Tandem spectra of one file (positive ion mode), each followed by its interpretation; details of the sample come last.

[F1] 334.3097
m/z 55.0547, Int. 0.053 (C4H7+) / m/z 57.0703, Int. 0.139 (C4H9+) / m/z 67.0545, Int. 0.120 (C5H7+) / m/z 69.0702, Int. 0.074 (C5H9+) / m/z 74.0967, Int. 0.032 (C4H12N+) / m/z 79.0543, Int. 0.032 (C6H7+) / m/z 81.0336, Int. 0.038 (C5H5O+) / m/z 81.0700, Int. 0.151 (C6H9+) / m/z 83.0856, Int. 0.048 (C6H11+) / m/z 93.0698, Int. 0.039 (C7H9+) / m/z 95.0855, Int. 0.131 (C7H11+) / m/z 97.1011, Int. 0.032 (C7H13+) / m/z 98.0599, Int. 0.022 (C5H8NO+) / m/z 107.0854, Int. 0.034 (C8H11+) / m/z 109.1011, Int. 0.082 (C8H13+) / m/z 121.1009, Int. 0.038 (C9H13+) / m/z 123.1167, Int. 0.029 (C9H15+) / m/z 128.1067, Int. 0.022 (C7H14NO+) / m/z 135.1169, Int. 0.021 (C10H15+) / m/z 142.1222, Int. 0.019 (C8H16NO+) / m/z 261.2206, Int. 0.018 (C18H29O+) / m/z 334.3100, Int. 1.000 (C22H40NO+ (precursor))
Result: The ion is C22H40NO+. Class: Fatty Acyls. Estimated probability 1.00. RT 8.4 min.

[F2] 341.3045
m/z 55.0547, Int. 0.059 (C4H7+) / m/z 57.0339, Int. 0.156 (C3H5O+) / m/z 57.0703, Int. 0.625 (C4H9+) / m/z 67.0545, Int. 0.132 (C5H7+) / m/z 69.0701, Int. 0.108 (C5H9+) / m/z 71.0858, Int. 0.464 (C5H11+) / m/z 81.0700, Int. 0.195 (C6H9+) / m/z 83.0856, Int. 0.159 (C6H11+) / m/z 85.1012, Int. 0.299 (C6H13+) / m/z 89.0598, Int. 0.048 / m/z 95.0855, Int. 0.289 (C7H11+) / m/z 97.1011, Int. 0.159 (C7H13+) / m/z 99.1166, Int. 0.028 (C7H15+) / m/z 103.0755, Int. 0.015 / m/z 109.1011, Int. 0.156 (C8H13+) / m/z 121.1008, Int. 0.014 / m/z 123.1168, Int. 0.090 (C9H15+) / m/z 137.1323, Int. 0.034 (C10H17+) / m/z 191.0011, Int. 0.030 / m/z 267.2674, Int. 0.026 (C18H35O+) / m/z 285.2777, Int. 0.074 (C18H37O2+) / m/z 341.3054, Int. 1.000 (C21H41O3+ (precursor))
Result: [M+H-H2O]+ of MG 18:0, C21H42O4. Estimated probability 0.92. RT 8.4 min.

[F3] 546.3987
m/z 57.0704, Int. 0.177 (C4H9+) / m/z 67.0545, Int. 0.411 (C5H7+) / m/z 69.0701, Int. 0.329 (C5H9+) / m/z 81.0700, Int. 0.768 (C6H9+) / m/z 83.0856, Int. 0.271 (C6H11+) / m/z 89.0596, Int. 0.315 / m/z 95.0854, Int. 1.000 (C7H11+) / m/z 97.1012, Int. 0.270 (C7H13+) / m/z 107.0854, Int. 0.168 (C8H11+) / m/z 109.1011, Int. 0.730 (C8H13+) / m/z 121.1011, Int. 0.443 (C9H13+) / m/z 123.1165, Int. 0.481 (C9H15+) / m/z 135.1167, Int. 0.336 (C10H15+) / m/z 137.1323, Int. 0.230 (C10H17+) / m/z 149.1322, Int. 0.268 (C11H17+) / m/z 151.1480, Int. 0.189 (C11H19+) / m/z 163.1481, Int. 0.171 (C12H19+) / m/z 171.1376, Int. 0.347 (C10H19O2+) / m/z 177.1636, Int. 0.162 (C13H21+) / m/z 227.2005, Int. 0.287 (C14H27O2+) / m/z 289.2884, Int. 0.603 (C21H37+) / m/z 309.2788, Int. 0.402 (C20H37O2+)
Result: Ion C29H56NO8+, likely [M+NH4]+ of C29H52O8; structure open. Class: Carboxylic acids and derivatives. Estimated probability 0.98. RT 8.4 min.

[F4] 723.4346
m/z 59.0495, Int. 0.031 / m/z 73.0650, Int. 0.031 / m/z 81.0699, Int. 0.026 / m/z 87.0440, Int. 0.183 (C4H7O2+) / m/z 89.0597, Int. 1.000 (C4H9O2+) / m/z 95.0856, Int. 0.026 / m/z 107.0701, Int. 0.026 / m/z 131.0701, Int. 0.048 (C6H11O3+) / m/z 133.0858, Int. 0.443 / m/z 177.1120, Int. 0.079 (C8H17O4+) / m/z 184.0735, Int. 0.055 / m/z 227.2002, Int. 0.117 (C14H27O2+) / m/z 241.1798, Int. 0.060 (C14H25O3+)
Result: HO-PEG16-OH, OCCOCCOCCOCCOCCOCCOCCOCCOCCOCCOCCOCCOCCOCCOCCOCCO or a close isomer (C32H66O17, [M+H]+). Class: Organooxygen compounds. Estimated probability 0.94. RT 8.5 min.
Chance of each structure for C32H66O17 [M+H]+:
- 0.47 HO-PEG16-OH, OCCOCCOCCOCCOCCOCCOCCOCCOCCOCCOCCOCCOCCOCCOCCOCCO
- 0.53 not listed

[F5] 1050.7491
m/z 57.0704, Int. 0.027 / m/z 71.0857, Int. 0.023 / m/z 73.0649, Int. 0.020 / m/z 87.0441, Int. 0.063 (C4H7O2+) / m/z 89.0597, Int. 0.288 (C4H9O2+) / m/z 133.0858, Int. 0.139 / m/z 171.1378, Int. 0.053 (C10H19O2+) / m/z 177.1122, Int. 0.032 / m/z 227.2004, Int. 0.055 (C14H27O2+) / m/z 311.2938, Int. 1.000 (C20H39O2+) / m/z 312.2972, Int. 0.067
Result: Ion C52H108NO19+, likely [M+NH4]+ of C52H104O19; structure open. Estimated probability 0.92. RT 8.5 min.
Chance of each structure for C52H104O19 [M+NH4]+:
- 0.19 CCCCCCCCCCCCCCCCCC(=O)OCCOCCOCCOCCOCCOCCOCCOCCOCCOCCOCCOCCOCCOCCOCCOCCOCCO (in silico)
- 0.81 not listed

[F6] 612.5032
m/z 57.0703, Int. 0.221 (C4H9+) / m/z 69.0702, Int. 0.042 (C5H9+) / m/z 71.0858, Int. 0.231 (C5H11+) / m/z 73.0286, Int. 0.070 (C3H5O2+) / m/z 73.0650, Int. 0.087 (C4H9O+) / m/z 83.0855, Int. 0.053 (C6H11+) / m/z 85.1012, Int. 0.196 (C6H13+) / m/z 87.0441, Int. 0.050 (C4H7O2+) / m/z 89.0597, Int. 1.000 / m/z 97.1012, Int. 0.052 (C7H13+) / m/z 107.0702, Int. 0.036 / m/z 117.0908, Int. 0.056 (C6H13O2+) / m/z 133.0858, Int. 0.456 / m/z 177.1121, Int. 0.134 / m/z 283.2628, Int. 0.236 (C18H35O2+) / m/z 284.2659, Int. 0.235 / m/z 285.2693, Int. 0.045 / m/z 313.3088, Int. 0.029
Result: Ion C32H70NO9+, likely [M+NH4]+ of C32H66O9; structure open. Estimated probability 0.93. RT 8.5 min.
Chance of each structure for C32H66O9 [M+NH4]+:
- 0.43 CCCCCCCCCCCCCCCCOCCOCCOCCOCCOCCOCCOCCOCCO
- 0.57 not listed

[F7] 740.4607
m/z 73.0650, Int. 0.021 / m/z 87.0441, Int. 0.194 (C4H7O2+) / m/z 89.0597, Int. 1.000 (C4H9O2+) / m/z 117.0908, Int. 0.026 / m/z 131.0704, Int. 0.047 (C6H11O3+) / m/z 133.0858, Int. 0.522 / m/z 175.0961, Int. 0.028 / m/z 177.1120, Int. 0.119 (C8H17O4+) / m/z 309.2784, Int. 0.079 (C20H37O2+) / m/z 311.2934, Int. 0.022
Result: HO-PEG16-OH, OCCOCCOCCOCCOCCOCCOCCOCCOCCOCCOCCOCCOCCOCCOCCOCCO or a close isomer (C32H66O17, [M+NH4]+). Class: Organooxygen compounds. Estimated probability 0.91. RT 8.6 min.
Chance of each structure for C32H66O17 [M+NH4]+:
- 0.42 HO-PEG16-OH, OCCOCCOCCOCCOCCOCCOCCOCCOCCOCCOCCOCCOCCOCCOCCOCCO
- 0.58 not listed

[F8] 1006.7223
m/z 57.0703, Int. 0.037 / m/z 71.0857, Int. 0.020 / m/z 87.0440, Int. 0.061 (C4H7O2+) / m/z 89.0597, Int. 0.302 (C4H9O2+) / m/z 133.0857, Int. 0.153 / m/z 171.1377, Int. 0.086 (C10H19O2+) / m/z 172.1412, Int. 0.026 / m/z 177.1119, Int. 0.033 / m/z 227.2004, Int. 0.073 (C14H27O2+) / m/z 228.2039, Int. 0.034 / m/z 311.2937, Int. 1.000 (C20H39O2+) / m/z 312.2970, Int. 0.076
Result: Ion C50H104NO18+, likely [M+NH4]+ of C50H100O18; structure open. Estimated probability 0.91. RT 8.6 min.
Chance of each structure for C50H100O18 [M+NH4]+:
- 0.21 CCCCCCCCCCCCCCCCCC(=O)OCCOCCOCCOCCOCCOCCOCCOCCOCCOCCOCCOCCOCCOCCOCCOCCO (in silico)
- 0.79 not listed

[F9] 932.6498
m/z 87.0441, Int. 0.066 (C4H7O2+) / m/z 89.0597, Int. 0.159 (C4H9O2+) / m/z 103.0389, Int. 0.162 (C4H7O3+) / m/z 131.0699, Int. 0.022 / m/z 133.0858, Int. 0.086 / m/z 147.0651, Int. 0.023 / m/z 171.1379, Int. 0.041 (C10H19O2+) / m/z 177.1121, Int. 0.020 / m/z 227.2000, Int. 0.021 / m/z 311.2938, Int. 1.000 (C20H39O2+) / m/z 312.2971, Int. 0.083
Result: Ion C46H94NO17+, likely [M+NH4]+ of C46H90O17; structure open. Class: Carboxylic acids and derivatives. Estimated probability 0.97. RT 8.6 min.
Chance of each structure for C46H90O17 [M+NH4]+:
- 0.19 CCCCCCCCCCCCCCCCCC(=O)OCCOCCOCCOCCOCCOCCOCCOCCOCCOCCOCCOCCOCCOCC(=O)O (in silico)
- 0.81 not listed

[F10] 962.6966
m/z 57.0703, Int. 0.027 / m/z 87.0440, Int. 0.047 (C4H7O2+) / m/z 89.0596, Int. 0.288 (C4H9O2+) / m/z 133.0858, Int. 0.162 / m/z 171.1378, Int. 0.106 (C10H19O2+) / m/z 172.1412, Int. 0.032 / m/z 177.1120, Int. 0.037 / m/z 227.2005, Int. 0.085 (C14H27O2+) / m/z 228.2038, Int. 0.045 / m/z 311.2937, Int. 1.000 (C20H39O2+) / m/z 312.2970, Int. 0.075
Result: Ion C48H100NO17+, likely [M+NH4]+ of C48H96O17; structure open. Estimated probability 0.92. RT 8.6 min.
Chance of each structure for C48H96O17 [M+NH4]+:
- 0.20 CCCCCCCCCCCCCCCCCC(=O)OCCOCCOCCOCCOCCOCCOCCOCCOCCOCCOCCOCCOCCOCCOCCO (in silico)
- 0.80 not listed

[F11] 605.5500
m/z 55.0547, Int. 0.366 (C4H7+) / m/z 57.0703, Int. 0.765 (C4H9+) / m/z 67.0545, Int. 0.682 (C5H7+) / m/z 69.0700, Int. 0.605 (C5H9+) / m/z 71.0857, Int. 0.672 (C5H11+) / m/z 79.0543, Int. 0.110 (C6H7+) / m/z 81.0700, Int. 0.753 (C6H9+) / m/z 83.0855, Int. 0.560 (C6H11+) / m/z 85.1011, Int. 0.519 (C6H13+) / m/z 93.0698, Int. 0.252 (C7H9+) / m/z 95.0853, Int. 1.000 (C7H11+) / m/z 97.1008, Int. 0.592 (C7H13+) / m/z 107.0851, Int. 0.110 (C8H11+) / m/z 109.1015, Int. 0.583 (C8H13+) / m/z 111.1167, Int. 0.155 (C8H15+) / m/z 121.1012, Int. 0.283 (C9H13+) / m/z 123.1167, Int. 0.076 (C9H15+) / m/z 135.1164, Int. 0.141 (C10H15+) / m/z 311.2932, Int. 0.292 (C20H39O2+) / m/z 318.7030, Int. 0.080 / m/z 401.3167, Int. 0.071 / m/z 605.5504, Int. 0.352 (C39H73O4+ (precursor))
Result: Ion C39H73O4+, likely [M+H-H2O]+ of C39H74O5; structure open. Class: Glycerolipids. Estimated probability 0.94. RT 8.7 min.

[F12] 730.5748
m/z 55.0547, Int. 0.112 (C4H7+) / m/z 57.0339, Int. 0.051 (C3H5O+) / m/z 57.0704, Int. 0.134 (C4H9+) / m/z 67.0545, Int. 0.153 (C5H7+) / m/z 69.0702, Int. 0.151 (C5H9+) / m/z 71.0858, Int. 0.047 (C5H11+) / m/z 79.0544, Int. 0.055 (C6H7+) / m/z 81.0700, Int. 0.155 (C6H9+) / m/z 83.0856, Int. 0.228 (C6H11+) / m/z 89.0598, Int. 0.049 / m/z 95.0855, Int. 0.190 (C7H11+) / m/z 97.1013, Int. 0.126 (C7H13+) / m/z 107.0855, Int. 0.041 (C8H11+) / m/z 109.1010, Int. 0.097 (C8H13+) / m/z 121.1012, Int. 0.144 (C9H13+) / m/z 133.0858, Int. 0.041 / m/z 135.1166, Int. 0.107 (C10H15+) / m/z 294.3148, Int. 0.124 (C20H40N+) / m/z 311.2936, Int. 0.045 (C20H39O2+) / m/z 339.2893, Int. 1.000 (C21H39O3+) / m/z 340.2934, Int. 0.125 / m/z 392.2928, Int. 0.245 (C20H43NO4P+)
Result: The ion is C41H81NO7P+. Class: Glycerophospholipids. Estimated probability 1.00. RT 8.9 min.

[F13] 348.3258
m/z 54.0148, Int. 0.018 / m/z 69.0702, Int. 0.100 (C5H9+) / m/z 78.9404, Int. 0.023 / m/z 81.0701, Int. 0.032 (C6H9+) / m/z 86.0964, Int. 0.177 (C5H12N+) / m/z 95.0854, Int. 0.049 (C7H11+) / m/z 112.0754, Int. 0.157 (C6H10NO+) / m/z 179.1453, Int. 0.022 / m/z 348.3256, Int. 1.000 (C23H42NO+ (precursor))
Result: The ion is C23H42NO+. Class: Piperidines. Estimated probability 1.00. RT 9.0 min.

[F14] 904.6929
m/z 57.0704, Int. 0.209 (C4H9+) / m/z 69.0703, Int. 0.023 / m/z 71.0859, Int. 0.240 (C5H11+) / m/z 73.0650, Int. 0.052 (C4H9O+) / m/z 83.0857, Int. 0.027 / m/z 85.1012, Int. 0.149 (C6H13+) / m/z 87.0440, Int. 0.152 (C4H7O2+) / m/z 89.0597, Int. 1.000 (C4H9O2+) / m/z 97.1012, Int. 0.057 (C7H13+) / m/z 114.0740, Int. 0.025 / m/z 117.0909, Int. 0.049 (C6H13O2+) / m/z 128.0583, Int. 0.023 / m/z 133.0856, Int. 0.383 / m/z 145.0136, Int. 0.026 / m/z 177.1119, Int. 0.119 (C8H17O4+) / m/z 243.0905, Int. 0.025 / m/z 311.2939, Int. 0.036 / m/z 312.2973, Int. 0.052 / m/z 375.7570, Int. 0.026 / m/z 478.7192, Int. 0.033 / m/z 681.1350, Int. 0.034 / m/z 863.0104, Int. 0.028
Result: Ion C46H98NO15+, likely [M+NH4]+ of C46H94O15; structure open. Class: Organooxygen compounds. Estimated probability 0.93. RT 9.0 min.
Chance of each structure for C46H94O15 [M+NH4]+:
- 0.49 CCCCCCCCCCCCCCCCCCOCCOCCOCCOCCOCCOCCOCCOCCOCCOCCOCCOCCOCCOCCO
- 0.51 not listed

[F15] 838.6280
m/z 86.0963, Int. 0.064 (C5H12N+) / m/z 95.0854, Int. 0.073 (C7H11+) / m/z 171.1379, Int. 0.580 (C10H19O2+) / m/z 184.0733, Int. 1.000 (C5H15NO4P+) / m/z 220.8470, Int. 0.055 / m/z 227.2006, Int. 0.067 (C14H27O2+) / m/z 241.1785, Int. 0.082 / m/z 255.2318, Int. 0.270 (C16H31O2+) / m/z 283.2622, Int. 0.076 (C18H35O2+) / m/z 807.3884, Int. 0.071
Result: Lipid: PC 40:4 (C48H88NO8P, [M+H]+). Only the total of carbons and double bonds is known. RT 9.1 min.

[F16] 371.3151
m/z 57.0703, Int. 0.091 (C4H9+ (piece *CCCC)) / m/z 65.8854, Int. 0.031 / m/z 69.0703, Int. 0.040 (C5H9+) / m/z 71.0857, Int. 0.210 (C5H11+) / m/z 85.1059, Int. 0.036 / m/z 89.0597, Int. 0.078 / m/z 91.8898, Int. 0.036 / m/z 101.0595, Int. 0.435 (C5H9O2+) / m/z 111.0440, Int. 0.490 (C6H7O2+) / m/z 117.0971, Int. 0.040 / m/z 129.0546, Int. 0.815 (C6H9O3+) / m/z 133.0863, Int. 0.046 / m/z 147.0652, Int. 1.000 (C6H11O4+) / m/z 152.0589, Int. 0.034
Result: Putatively Di(2-ethylhexyl) adipate (C22H42O4, [M+H]+): CCCCC(CC)COC(=O)CCCCC(=O)OCC(CC)CCCC. Belongs to Lipids and lipid-like molecules / Fatty Acyls. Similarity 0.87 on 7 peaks. RT 9.1 min.

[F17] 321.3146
m/z 55.0546, Int. 0.215 (C4H7+) / m/z 57.0704, Int. 0.245 (C4H9+) / m/z 67.0545, Int. 0.191 (C5H7+) / m/z 69.0702, Int. 0.527 (C5H9+) / m/z 71.0859, Int. 0.144 (C5H11+) / m/z 81.0700, Int. 0.404 (C6H9+) / m/z 83.0856, Int. 0.496 (C6H11+) / m/z 85.1011, Int. 0.086 (C6H13+) / m/z 93.0697, Int. 0.072 (C7H9+) / m/z 95.0855, Int. 0.464 (C7H11+) / m/z 97.1012, Int. 0.483 (C7H13+) / m/z 107.0855, Int. 0.100 (C8H11+) / m/z 109.1011, Int. 0.271 (C8H13+) / m/z 111.1168, Int. 0.273 (C8H15+) / m/z 121.1010, Int. 0.181 (C9H13+) / m/z 123.1166, Int. 0.150 (C9H15+) / m/z 135.1166, Int. 0.174 (C10H15+) / m/z 137.1324, Int. 0.098 (C10H17+) / m/z 149.1326, Int. 0.127 (C11H17+) / m/z 163.1474, Int. 0.059 (C12H19+) / m/z 303.3049, Int. 0.262 (C22H39+) / m/z 321.3148, Int. 1.000 (C22H41O+ (precursor))
Result: The ion is C22H41O+. Class: Fatty Acyls. Estimated probability 1.00. RT 9.1 min.

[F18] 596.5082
m/z 57.0703, Int. 0.229 (C4H9+) / m/z 69.0700, Int. 0.047 (C5H9+) / m/z 71.0858, Int. 0.215 (C5H11+) / m/z 73.0650, Int. 0.067 (C4H9O+) / m/z 83.0856, Int. 0.053 (C6H11+) / m/z 85.1011, Int. 0.170 (C6H13+) / m/z 89.0597, Int. 1.000 / m/z 97.1009, Int. 0.078 (C7H13+) / m/z 117.0911, Int. 0.026 / m/z 133.0858, Int. 0.486 / m/z 177.1122, Int. 0.120 / m/z 311.2948, Int. 0.065 (C20H39O2+) / m/z 312.2969, Int. 0.151 / m/z 327.2011, Int. 0.066 (C14H31O8+)
Result: Ion C32H70NO8+, likely [M+NH4]+ of C32H66O8; structure open. Class: Organooxygen compounds. Estimated probability 0.97. RT 9.2 min.
Chance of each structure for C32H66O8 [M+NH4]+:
- 0.51 CCCCCCCCCCCCCCCCCCOCCOCCOCCOCCOCCOCCOCCO
- 0.49 not listed

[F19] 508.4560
m/z 57.0703, Int. 0.225 (C4H9+) / m/z 69.0701, Int. 0.024 / m/z 71.0858, Int. 0.243 (C5H11+) / m/z 73.0650, Int. 0.024 / m/z 85.1012, Int. 0.208 (C6H13+) / m/z 89.0597, Int. 1.000 / m/z 97.1011, Int. 0.058 (C7H13+) / m/z 111.1168, Int. 0.023 / m/z 133.0858, Int. 0.517 / m/z 177.1120, Int. 0.086 / m/z 239.1479, Int. 0.110 (C10H23O6+) / m/z 311.2951, Int. 0.025 / m/z 312.2970, Int. 0.091 / m/z 491.4321, Int. 0.085
Result: Ion C28H62NO6+, likely [M+NH4]+ of C28H58O6; structure open. Class: Organooxygen compounds. Estimated probability 0.93. RT 9.2 min.
Chance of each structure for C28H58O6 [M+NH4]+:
- 0.49 2-[2-[2-[2-(2-octadecoxyethoxy)ethoxy]ethoxy]ethoxy]ethanol, CCCCCCCCCCCCCCCCCCOCCOCCOCCOCCOCCO
- 0.51 not listed

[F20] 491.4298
m/z 57.0703, Int. 0.240 (C4H9+) / m/z 69.0703, Int. 0.030 / m/z 71.0857, Int. 0.244 (C5H11+) / m/z 73.0649, Int. 0.045 (C4H9O+) / m/z 83.0857, Int. 0.035 / m/z 85.1013, Int. 0.159 (C6H13+) / m/z 89.0597, Int. 1.000 / m/z 97.1013, Int. 0.022 / m/z 111.1169, Int. 0.028 / m/z 133.0857, Int. 0.403 / m/z 151.0964, Int. 0.021 / m/z 203.1056, Int. 0.021 / m/z 239.1486, Int. 0.045 (C10H23O6+)
Result: The ion is C28H59O6+. Class: Organooxygen compounds. Estimated probability 0.99. RT 9.2 min.

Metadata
Organism or sample type: Homo sapiens
Acquired on: Q Exactive
Preparation in this study: Stool extracted with ethanol-water (9:1); reverse-phase C18 LC-MS/MS on a Q Exactive, positive electrospray mode, 5 uL injection.
Treatment: baseline (normal sleep)
Time: visit 1
Method: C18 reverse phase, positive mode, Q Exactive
Material: stool
Extract: ethanol-water (9:1)
Study: ONR Primary - Stool
Accession: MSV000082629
